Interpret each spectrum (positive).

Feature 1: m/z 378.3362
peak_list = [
    (67.054, 10, "C5H7+"),
    (69.070, 6, "C5H9+"),
    (70.065, 100, "C4H8N+"),
    (72.081, 26, "C4H10N+"),
    (81.070, 14, "C6H9+"),
    (83.086, 5, "C6H11+"),
    (89.060, 9),
    (93.070, 4, "C7H9+"),
    (95.086, 15, "C7H11+"),
    (97.102, 4, "C7H13+"),
    (98.060, 24, "C5H8NO+"),
    (109.102, 8, "C8H13+"),
    (121.102, 6, "C9H13+")
]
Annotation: C24H44NO2+; most likely C24H43NO2 as [M+H]+. No structure assigned. tR 969 s.

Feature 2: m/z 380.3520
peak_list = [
    (70.065, 9, "C4H8N+"),
    (72.081, 94, "C4H10N+"),
    (81.070, 4, "C6H9+"),
    (95.085, 4, "C7H11+"),
    (98.060, 100, "C5H8NO+"),
    (140.107, 8, "C8H14NO+"),
    (154.122, 8, "C9H16NO+"),
    (168.138, 6, "C10H18NO+"),
    (182.154, 5, "C11H20NO+"),
    (362.341, 49, "C24H44NO+ (H2O lost)")
]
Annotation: The ion is C24H46NO2+. tR 977 s.

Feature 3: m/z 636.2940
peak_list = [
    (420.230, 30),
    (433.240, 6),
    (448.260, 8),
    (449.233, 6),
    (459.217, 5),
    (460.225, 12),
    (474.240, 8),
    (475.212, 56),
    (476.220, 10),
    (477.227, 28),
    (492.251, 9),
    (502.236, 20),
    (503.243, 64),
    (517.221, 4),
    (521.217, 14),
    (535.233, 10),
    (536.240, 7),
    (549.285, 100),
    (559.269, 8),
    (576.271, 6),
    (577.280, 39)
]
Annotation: No annotation. tR 969 s.

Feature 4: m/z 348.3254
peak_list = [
    (67.054, 5, "C5H7+"),
    (69.070, 37, "C5H9+"),
    (81.070, 6, "C6H9+"),
    (84.081, 13, "C5H10N+"),
    (86.096, 100, "C5H12N+"),
    (95.085, 7, "C7H11+"),
    (112.075, 94, "C6H10NO+"),
    (154.122, 14, "C9H16NO+"),
    (168.138, 10, "C10H18NO+"),
    (182.154, 7, "C11H20NO+"),
    (196.169, 4, "C12H22NO+"),
    (348.325, 18, "precursor")
]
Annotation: The ion is C23H42NO+. tR 988 s.

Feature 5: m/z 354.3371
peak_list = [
    (70.065, 7, "C4H8N+"),
    (72.080, 76, "C4H10N+"),
    (98.060, 100, "C5H8NO+"),
    (140.107, 8, "C8H14NO+"),
    (154.122, 6, "C9H16NO+"),
    (168.138, 5, "C10H18NO+"),
    (336.326, 95, "C22H42NO+ (H2O lost)")
]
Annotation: C22H44NO2+; most likely C22H43NO2 as [M+H]+. No structure assigned. tR 974 s.
Ranked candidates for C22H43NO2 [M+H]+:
- 0.21 12-hydroxy-1-pyrrolidin-1-yloctadecan-1-one, CCCCCCC(O)CCCCCCCCCCC(=O)N1CCCC1
- 0.79 other

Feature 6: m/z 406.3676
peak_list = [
    (67.054, 9, "C5H7+"),
    (69.070, 13, "C5H9+"),
    (72.081, 100, "C4H10N+"),
    (81.070, 18, "C6H9+"),
    (83.085, 12, "C6H11+"),
    (86.096, 12, "C5H12N+"),
    (95.085, 21, "C7H11+"),
    (97.101, 13, "C7H13+"),
    (109.101, 11, "C8H13+"),
    (111.117, 4, "C8H15+"),
    (121.101, 5, "C9H13+"),
    (123.117, 5, "C9H15+"),
    (212.119, 19),
    (406.369, 25, "precursor")
]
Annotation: Tentative composition C26H48NO2+. tR 970 s.

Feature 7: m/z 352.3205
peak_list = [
    (67.054, 7, "C5H7+"),
    (69.070, 16, "C5H9+"),
    (70.065, 100, "C4H8N+"),
    (72.080, 75, "C4H10N+"),
    (81.070, 8, "C6H9+"),
    (83.085, 14, "C6H11+"),
    (95.085, 9, "C7H11+"),
    (97.101, 11, "C7H13+"),
    (98.060, 63, "C5H8NO+"),
    (109.101, 4, "C8H13+"),
    (121.101, 7, "C9H13+"),
    (135.116, 5, "C10H15+")
]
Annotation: The ion is C22H42NO2+. tR 966 s.

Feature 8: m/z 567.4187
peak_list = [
    (81.070, 52, "C6H9+"),
    (91.054, 20, "C7H7+"),
    (93.070, 63, "C7H9+"),
    (95.085, 36, "C7H11+"),
    (105.070, 89, "C8H9+"),
    (107.085, 62, "C8H11+"),
    (109.101, 44, "C8H13+"),
    (119.086, 100, "C9H11+"),
    (121.101, 84, "C9H13+"),
    (131.086, 32, "C10H11+"),
    (133.101, 82, "C10H13+"),
    (135.117, 37, "C10H15+"),
    (137.096, 24, "C9H13O+"),
    (143.086, 27, "C11H11+"),
    (145.101, 90, "C11H13+"),
    (147.117, 71, "C11H15+"),
    (157.101, 50, "C12H13+"),
    (159.117, 43, "C12H15+"),
    (169.101, 24, "C13H13+"),
    (171.117, 30, "C13H15+"),
    (173.133, 30, "C13H17+"),
    (175.148, 18, "C13H19+"),
    (183.117, 23, "C14H15+"),
    (185.133, 23, "C14H17+"),
    (195.117, 19, "C15H15+"),
    (197.132, 30, "C15H17+"),
    (209.133, 26, "C16H17+"),
    (211.148, 23, "C16H19+")
]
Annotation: The ion is C40H55O2+. tR 999 s.

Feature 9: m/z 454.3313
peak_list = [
    (69.070, 14, "C5H9+"),
    (81.070, 5, "C6H9+"),
    (84.081, 31, "C5H10N+"),
    (86.096, 100, "C5H12N+"),
    (89.059, 14),
    (98.096, 41, "C6H12N+"),
    (112.075, 53, "C6H10NO+"),
    (131.049, 5, "C9H7O+"),
    (133.086, 7),
    (135.044, 86, "C8H7O2+"),
    (161.060, 9, "C10H9O2+"),
    (175.076, 7, "C11H11O2+"),
    (332.295, 16, "C22H38NO+"),
    (454.333, 16, "precursor")
]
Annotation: C29H44NO3+; most likely C29H43NO3 as [M+H]+. No structure assigned. tR 971 s.

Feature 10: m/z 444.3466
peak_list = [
    (70.065, 13, "C4H8N+"),
    (72.080, 100, "C4H10N+"),
    (84.080, 64, "C5H10N+"),
    (135.044, 8, "C8H7O2+"),
    (444.347, 26, "precursor")
]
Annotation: C28H46NO3+; most likely C28H45NO3 as [M+H]+. No structure assigned. tR 988 s.
Ranked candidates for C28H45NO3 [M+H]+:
- 0.21 O=C(CCCCCCCCCCCCCCCCc1ccc2c(c1)OCO2)N1CCCC1 (in silico)
- 0.79 other

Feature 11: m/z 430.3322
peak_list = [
    (84.080, 15, "C5H10N+"),
    (86.096, 100, "C5H12N+"),
    (98.096, 69, "C6H12N+"),
    (135.044, 8, "C8H7O2+"),
    (430.331, 54, "precursor")
]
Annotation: C27H44NO3+; most likely C27H43NO3 as [M+H]+. No structure assigned. tR 967 s.
Ranked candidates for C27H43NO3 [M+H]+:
- 0.17 O=C(CCCCCCCCCCCCCCc1ccc2c(c1)OCO2)N1CCCCC1 (in silico)
- 0.83 other

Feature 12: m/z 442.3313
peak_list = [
    (70.065, 6, "C4H8N+"),
    (72.080, 87, "C4H10N+"),
    (84.080, 100, "C5H10N+"),
    (98.060, 7, "C5H8NO+"),
    (123.043, 5, "C7H7O2+"),
    (135.044, 48, "C8H7O2+"),
    (137.059, 10, "C8H9O2+"),
    (163.075, 5, "C10H11O2+"),
    (177.091, 5, "C11H13O2+"),
    (371.258, 6, "C24H35O3+ (C4H9N lost)"),
    (442.331, 45, "precursor")
]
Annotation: C28H44NO3+; most likely C28H43NO3 as [M+H]+. No structure assigned. tR 971 s.
Ranked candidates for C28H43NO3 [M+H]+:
- 0.19 O=C(CCCCCCCCCCCCCCC=Cc1ccc2c(c1)OCO2)N1CCCC1 (in silico)
- 0.81 other

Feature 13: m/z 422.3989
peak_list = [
    (69.070, 6, "C5H9+"),
    (81.070, 8, "C6H9+"),
    (83.085, 6, "C6H11+"),
    (86.096, 100, "C5H12N+"),
    (89.059, 6),
    (95.085, 10, "C7H11+"),
    (97.101, 5, "C7H13+"),
    (109.101, 8, "C8H13+"),
    (404.390, 13),
    (422.400, 6, "precursor")
]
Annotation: The ion is C27H52NO2+. tR 976 s.

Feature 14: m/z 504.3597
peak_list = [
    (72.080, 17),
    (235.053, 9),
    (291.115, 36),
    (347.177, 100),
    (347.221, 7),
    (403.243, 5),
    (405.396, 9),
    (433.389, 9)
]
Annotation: Unassigned. tR 999 s.

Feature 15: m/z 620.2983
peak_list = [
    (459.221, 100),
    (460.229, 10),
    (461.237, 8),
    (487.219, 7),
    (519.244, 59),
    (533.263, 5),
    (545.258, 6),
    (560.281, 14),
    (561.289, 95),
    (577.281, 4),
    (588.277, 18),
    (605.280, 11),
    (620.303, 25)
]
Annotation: Unknown. tR 985 s.

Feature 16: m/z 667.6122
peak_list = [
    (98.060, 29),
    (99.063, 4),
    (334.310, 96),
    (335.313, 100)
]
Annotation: Unassigned. tR 981 s.

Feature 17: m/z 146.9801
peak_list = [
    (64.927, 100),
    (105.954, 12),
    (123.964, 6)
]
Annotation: Unassigned. tR 962 s.

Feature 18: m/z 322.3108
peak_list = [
    (69.070, 42, "C5H9+"),
    (84.081, 10, "C5H10N+"),
    (86.096, 85, "C5H12N+"),
    (112.076, 100, "C6H10NO+"),
    (154.123, 13, "C9H16NO+"),
    (168.139, 7, "C10H18NO+"),
    (182.154, 5, "C11H20NO+"),
    (322.311, 25, "precursor")
]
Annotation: The ion is C21H40NO+. tR 982 s.

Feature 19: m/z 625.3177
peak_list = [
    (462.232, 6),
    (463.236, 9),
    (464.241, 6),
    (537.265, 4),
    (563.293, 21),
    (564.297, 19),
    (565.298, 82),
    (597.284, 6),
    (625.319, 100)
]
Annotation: Not annotated. tR 986 s.

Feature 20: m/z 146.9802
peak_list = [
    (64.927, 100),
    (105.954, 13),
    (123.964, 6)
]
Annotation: No confident match or formula. tR 989 s.

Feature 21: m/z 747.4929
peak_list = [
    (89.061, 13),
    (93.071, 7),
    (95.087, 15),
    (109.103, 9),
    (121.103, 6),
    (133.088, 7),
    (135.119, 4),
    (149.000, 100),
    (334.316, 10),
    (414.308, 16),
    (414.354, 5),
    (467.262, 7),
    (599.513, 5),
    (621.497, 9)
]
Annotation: The ion is C41H73NaO8P+. Another ion of the same compound would help confirm this. tR 960 s.

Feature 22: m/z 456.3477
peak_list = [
    (69.069, 17, "C5H9+"),
    (84.080, 14, "C5H10N+"),
    (86.096, 100, "C5H12N+"),
    (98.096, 27, "C6H12N+"),
    (112.075, 65, "C6H10NO+"),
    (135.043, 28, "C8H7O2+"),
    (154.122, 7, "C9H16NO+"),
    (168.138, 4, "C10H18NO+"),
    (456.346, 28, "precursor")
]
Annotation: The ion is C29H46NO3+. tR 990 s.

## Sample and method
Species: Piper
Acquired on: Orbitrap ID-X
Preparation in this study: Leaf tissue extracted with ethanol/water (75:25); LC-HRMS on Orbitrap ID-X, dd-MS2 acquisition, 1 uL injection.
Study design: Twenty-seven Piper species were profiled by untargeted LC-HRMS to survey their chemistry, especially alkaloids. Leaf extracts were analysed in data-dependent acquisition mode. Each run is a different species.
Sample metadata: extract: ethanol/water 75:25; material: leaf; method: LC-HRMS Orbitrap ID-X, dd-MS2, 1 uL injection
Title: Piper Plants LC-HRMS Screening
